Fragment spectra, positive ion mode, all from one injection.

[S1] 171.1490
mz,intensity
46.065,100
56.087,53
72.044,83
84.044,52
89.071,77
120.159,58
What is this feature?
Composition C9H19N2O+; not identified further. Confidence 0.96. It comes off at 19.9 min. Energy setting: 50.
Peak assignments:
  46.065 C2H8N+ (loss of C7H11NO)
  72.044 C3H6NO+ (loss of C6H13N)
  84.044 C4H6NO+ (loss of C5H13N)
  89.071 C3H9N2O+ (loss of C6H10)

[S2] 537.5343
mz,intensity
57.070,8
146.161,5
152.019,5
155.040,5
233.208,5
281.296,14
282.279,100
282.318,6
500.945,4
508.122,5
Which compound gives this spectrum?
C34H69N2O2+; most likely C34H68N2O2 as [M+H]+. No structure assigned. Likely class: Fatty Acyls. Confidence 0.97. It comes off at 19.9 min. Energy setting: 50.
Candidates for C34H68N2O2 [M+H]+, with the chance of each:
  N-[2-(hexadecanoylamino)ethyl]hexadecanamide, CCCCCCCCCCCCCCCC(=O)NCCNC(=O)CCCCCCCCCCCCCCC, p=34%
  2-hexyl-N-[2-(2-hexyldecanoylamino)ethyl]decanamide, CCCCCCCCC(CCCCCC)C(=O)NCCNC(=O)C(CCCCCC)CCCCCCCC, p=4%
  something else, p=62%
Peak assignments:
  57.070 C4H9+
  281.296 C18H37N2+
  282.279 C18H36NO+

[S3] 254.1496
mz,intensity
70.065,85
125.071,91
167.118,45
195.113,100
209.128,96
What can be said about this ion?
Tentative composition C12H20N3O3+. Confidence 0.70. It comes off at 19.9 min. Energy setting: 50.
Peak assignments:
  70.065 C4H8N+ (loss of C8H12N2O3)
  125.071 C6H9N2O+ (loss of C6H11NO2)
  167.118 C9H15N2O+ (loss of C3H5NO2)
  195.113 C10H15N2O2+ (loss of C2H5NO)
  209.128 C11H17N2O2+ (loss of CH3NO)

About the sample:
Organism or sample type: Escherichia coli
Mass spectrometer: Thermo Orbitrap Exploris 240
Material: culture supernatant
Strain: clinical isolate
Time: 4 h
Treatment: untreated growth control
Data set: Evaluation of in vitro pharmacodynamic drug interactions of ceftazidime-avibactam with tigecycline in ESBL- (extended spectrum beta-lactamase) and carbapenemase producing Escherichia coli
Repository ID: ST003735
